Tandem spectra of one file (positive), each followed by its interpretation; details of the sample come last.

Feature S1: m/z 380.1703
strong (>30%): 345.1334 [C19H21O6+] 363.1439 [C19H23O7+]
medium (5-30%): 281.1182 [C18H17O3+] 299.1279 [C18H19O4+] 327.1222 362.1222 362.1681
weak (<5%): 109.0650 123.0802 147.0807 159.0800 161.0960 163.0749 173.0970 175.0755 187.1122 199.1119 231.1012 239.1067 253.1214 257.1167 267.1013 271.1331 283.1335 285.1118 [C17H17O4+] 299.0944 303.1229 309.1128 [C19H17O4+] 316.1218 316.1581 317.1017 317.1419 318.1382 326.1401 334.1691 344.1526
Likely formula C19H22O7 ([M+NH4]+, ion C19H26NO7+). Confidence 0.97. It comes off at 3.4 min.
Structure candidates for C19H22O7 [M+NH4]+, most likely first: Nagilactone C, CC(C)c1oc(=O)cc2c1C(O)C1OC(=O)C3(C)C(O)C4OC4C2(C)C13, p=10%; other, p=90%

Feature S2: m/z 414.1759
strong (>30%): 315.1228 [C18H19O5+] 333.1335 [C18H21O6+] 361.1282 [C19H21O7+] 379.1393 [C19H23O8+] 397.1500 [C19H25O9+]
medium (5-30%): 109.0651 [C7H9O+] 135.0806 173.0962 [C12H13O+] 187.1122 [C13H15O+] 199.1123 [C14H15O+] 213.0913 [C14H13O2+] 215.1068 [C14H15O2+] 227.1076 [C15H15O2+] 227.1435 [C16H19O+] 231.1021 [C14H15O3+] 243.1384 [C16H19O2+] 245.1176 [C15H17O3+] 255.1021 [C16H15O3+] 269.1181 [C17H17O3+] 271.1335 [C17H19O3+] 273.1115 287.1273 289.1419 297.1118 [C18H17O4+] 299.1281 [C18H19O4+] 301.1079 [C17H17O5+] 315.1583 317.1381 [C18H21O5+] 333.0968 [C17H17O7+] 337.1289 [C17H21O7+] 343.1170 343.1550 351.1062 351.1455 [C18H23O7+] 361.1653 379.1003
Likely formula C19H24O9 ([M+NH4]+, ion C19H28NO9+). Confidence 0.96. It comes off at 3.6 min.

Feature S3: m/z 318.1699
strong (>30%): 136.0757 [C8H10NO+] 290.1385 [C16H20NO4+] 318.1717 [precursor]
medium (5-30%): 174.0908 [C11H12NO+] 230.1175 [C14H16NO2+] 272.1277 [C16H18NO3+] 300.1265
weak (<5%): 95.0495 118.0653 120.0811 133.1015 158.0965 160.0759 188.0703 200.1071 201.1150 212.1071 226.1225 244.1341 247.1346 254.1196 254.1544 256.1349 258.1129 258.1502 272.0969 272.1644 273.1229 282.1152 282.1484 283.1176 295.1839 300.0905 300.1613 301.1187 309.1819
The ion is C18H24NO4+. Confidence 0.99. It comes off at 3.4 min.

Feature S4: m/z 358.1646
strong (>30%): 358.1654 [precursor]
medium (5-30%): 87.0446 [C4H7O2+] 89.0602 103.0393 [C4H7O3+] 133.0860 251.1515 [C14H21NO3+•]
weak (<5%): 83.0496 103.0757 [C5H11O2+] 121.0860 131.0704 [C6H11O3+] 146.0601 [C9H8NO+] 147.0654 [C6H11O4+] 151.0988 152.1074 162.0551 [C9H8NO2+] 163.0968 175.0966 [C8H15O4+] 177.1126 191.0913 [C8H15O5+] 198.1125 [C10H16NO3+] 207.1215 235.1165 260.0919 [C14H14NO4+] 277.1070 [C15H17O5+] 295.1178 295.1731 305.1014 305.1387 312.1285 314.1761 [C19H24NO3+] 323.1111 323.1450 340.1170 340.1615 341.1203 341.1819
Level 4: C20H24NO5+. It comes off at 3.4 min.

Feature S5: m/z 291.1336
strong (>30%): 273.1235 [C15H17N2O3+] 291.1339 [precursor]
medium (5-30%): 161.1075 [C10H13N2+] 228.1018 [C14H14NO2+] 233.1530 245.1272 273.1570
weak (<5%): 105.0705 [C8H9+] 107.0852 [C8H11+] 109.0651 [C7H9O+] 119.0857 [C9H11+] 135.0803 138.0913 [C8H12NO+] 145.1012 [C11H13+] 147.0801 [C10H11O+] 154.0498 [C7H8NO3+] 157.1012 [C12H13+] 159.1169 [C12H15+] 171.1173 [C13H15+] 175.1115 [C12H15O+] 185.0961 [C13H13O+] 185.1320 [C14H17+] 203.1067 [C13H15O2+] 213.0905 [C14H13O2+] 215.1425 227.1057 231.1015 [C14H15O3+] 242.1044 245.0908 246.0756 [C13H12NO4+] 246.1133 [C14H16NO3+] 247.1437 [C14H19N2O2+] 255.1101 263.1377 273.0876 274.1088 [C15H16NO4+]
The ion is C15H19N2O4+. Confidence 0.99. It comes off at 3.7 min.

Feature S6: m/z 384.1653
strong (>30%): 303.1230 [C17H19O5+] 321.1334 [C17H21O6+] 331.1176 [C18H19O6+] 331.1540 349.1283 [C18H21O7+] 367.1388 [C18H23O8+]
medium (5-30%): 125.0599 [C7H9O2+] 147.0804 [C10H11O+] 163.0754 [C10H11O2+] 173.0967 [C12H13O+] 175.0757 [C11H11O2+] 187.1114 [C13H15O+] 189.0909 [C12H13O2+] 201.0912 [C13H13O2+] 211.0757 [C14H11O2+] 215.1067 [C14H15O2+] 229.1226 [C15H17O2+] 231.1019 [C14H15O3+] 241.1217 243.1013 [C15H15O3+] 243.1384 [C16H19O2+] 245.1169 [C15H17O3+] 257.1169 [C16H17O3+] 259.1338 [C16H19O3+] 261.1126 [C15H17O4+] 271.0966 [C16H15O4+] 275.1281 [C16H19O4+] 285.1116 285.1488 289.1073 [C16H17O5+] 303.1584 307.1174 [C16H19O6+] 313.1077 [C18H17O5+] 313.1439 349.1648 366.1547 [C18H24NO7+]
The ion is C18H26NO8+. Confidence 1.00. It comes off at 3.5 min.

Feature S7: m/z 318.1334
strong (>30%): 290.1385 [C16H20NO4+] 318.1338 [precursor]
medium (5-30%): 136.0757 [C8H10NO+] 230.1176 [C14H16NO2+] 272.1275
weak (<5%): 81.0702 99.0445 118.0651 137.0956 148.0752 160.0760 174.0914 [C11H12NO+] 184.1122 186.1282 188.0708 201.1144 212.1070 214.0861 226.1225 244.1332 254.1174 254.1542 256.1339 258.1496 265.1063 272.0976 273.0873 273.1226 274.1479 283.1187 295.1836 300.0908 300.1259 300.1613 301.1171 309.1810
Likely formula C17H19NO5 ([M+H]+, ion C17H20NO5+). Confidence 0.81. It comes off at 3.5 min.

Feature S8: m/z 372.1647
strong (>30%): 291.1227 [C16H19O5+] 319.1173 [C17H19O6+] 337.1280 [C17H21O7+] 354.1395 355.1388 [C17H23O8+]
medium (5-30%): 95.0495 [C6H7O+] 123.0805 [C8H11O+] 125.0598 [C7H9O2+] 137.0600 [C8H9O2+] 161.0963 [C11H13O+] 165.0907 [C10H13O2+] 175.0757 [C11H11O2+] 175.1119 [C12H15O+] 177.0915 [C11H13O2+] 189.0908 [C12H13O2+] 203.1076 [C13H15O2+] 213.0908 [C14H13O2+] 217.1228 [C14H17O2+] 219.1019 [C13H15O3+] 227.1064 [C15H15O2+] 229.1225 [C15H17O2+] 231.1026 [C14H15O3+] 233.1174 [C14H17O3+] 235.0966 [C13H15O4+] 245.1176 [C15H17O3+] 249.1128 [C14H17O4+] 273.1120 [C16H17O4+] 277.1076 [C15H17O5+] 295.1176 [C15H19O6+] 301.1075 [C17H17O5+] 301.1443 309.1316 319.1539 326.1414 337.1637 355.0986
Likely formula C17H22O8 ([M+NH4]+, ion C17H26NO8+). Confidence 0.96. It comes off at 3.5 min.

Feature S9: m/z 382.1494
strong (>30%): 122.0602 [C7H8NO+] 150.0913 [C9H12NO+] 168.1018 [C9H14NO2+]
medium (5-30%): 79.0548 [C6H7+] 93.0703 [C7H9+] 94.0655 [C6H8N+] 96.0812 [C6H10N+] 97.0652 [C6H9O+] 107.0494 [C7H7O+] 109.0650 [C7H9O+] 110.0603 [C6H8NO+] 122.0965 [C8H12N+] 123.0805 [C8H11O+] 124.0758 [C7H10NO+] 125.0598 [C7H9O2+] 128.0707 [C6H10NO2+] 134.0964 [C9H12N+] 141.0909 [C8H13O2+] 152.1069 [C9H14NO+] 153.1146 354.1912
weak (<5%): 81.0704 [C6H9+] 82.0656 [C5H8N+] 95.0495 [C6H7O+] 95.0858 [C7H11+] 125.0961 140.0704 [C7H10NO2+] 165.0909 183.1017 186.1123 250.1435 [C14H20NO3+] 268.1546 336.1815 338.1590 338.1967 347.1121
Tentative composition C18H24NO8+. Confidence 0.77. It comes off at 3.7 min.

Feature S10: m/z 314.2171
strong (>30%): 89.0602 [C4H9O2+] 103.0757 [C5H11O2+] 133.0859 [C6H13O3+] 147.1014 [C7H15O3+] 297.1903
medium (5-30%): 145.1016 [C11H13+] 148.0760 177.1128 226.0867 261.1122 279.1225 296.1310 297.1341
weak (<5%): 119.0854 121.1009 149.0598 175.1118 177.0973 187.1109 189.1277 191.1077 205.1228 215.1068 219.1021 222.1316 233.1167 240.1029 251.1273 253.1644 268.0989 268.1329 270.1518 286.1484 296.0953 296.1616 297.0956
Likely formula C13H28O7 ([M+NH4]+, ion C13H32NO7+). Confidence 0.96. It comes off at 3.7 min.
Structure candidates for C13H28O7 [M+NH4]+, most likely first: hexaethylene glycol monomethyl ether, COCCOCCOCCOCCOCCOCCO, p=46%; other, p=54%

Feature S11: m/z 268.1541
strong (>30%): 168.1019 [C9H14NO2+] 268.1544 [precursor]
medium (5-30%): 83.0497 [C5H7O+]
weak (<5%): 87.0446 [C4H7O2+] 89.0602 94.0655 95.0494 96.0812 97.0650 100.1125 [C6H14N+] 103.0759 110.0602 116.0707 122.0602 122.0963 124.0759 125.0596 [C7H9O2+] 126.0916 131.0703 [C6H11O3+] 133.0860 140.0703 150.0914 [C9H12NO+] 162.0913 175.0390 175.0964 177.1124 186.1125 [C9H16NO3+] 190.0862 195.1137 222.1125 223.1433 233.0805 250.1068 250.1465 250.1796 251.1475
The ion is C14H22NO4+. Confidence 1.00. It comes off at 3.5 min.

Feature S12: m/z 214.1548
strong (>30%): 146.0923 [C5H12N3O2+] 214.1550 [precursor]
medium (5-30%): 86.0606 [C4H8NO+] 87.0446 [C4H7O2+] 104.0710 [C4H10NO2+] 128.0819 [C5H10N3O+]
weak (<5%): 111.0556 129.0660
Likely formula C10H19N3O2 ([M+H]+, ion C10H20N3O2+). Confidence 0.99. It comes off at 3.7 min.
Structure candidates for C10H19N3O2 [M+H]+, most likely first: CC(C)=CCNC(N)=NCCCC(=O)O, p=21%; N-(3-carboxypropyl)-N-(3-methyl-2-butenyl) guanidine, CC(C)=CCN(CCCC(=O)O)C(=N)N, p=10%; CC(C)=CCOC(=O)CCCN=C(N)N (in silico), p=6%; other, p=63%

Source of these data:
Source given for the study: environmental samples
Instrument: Q Exactive
Preparation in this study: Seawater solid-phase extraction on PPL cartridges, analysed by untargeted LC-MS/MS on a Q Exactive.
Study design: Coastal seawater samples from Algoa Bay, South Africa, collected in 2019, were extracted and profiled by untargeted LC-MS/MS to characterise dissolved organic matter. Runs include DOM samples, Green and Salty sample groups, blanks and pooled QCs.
Extract: PPL solid-phase extraction
Material: coastal sea water DOM
Dataset: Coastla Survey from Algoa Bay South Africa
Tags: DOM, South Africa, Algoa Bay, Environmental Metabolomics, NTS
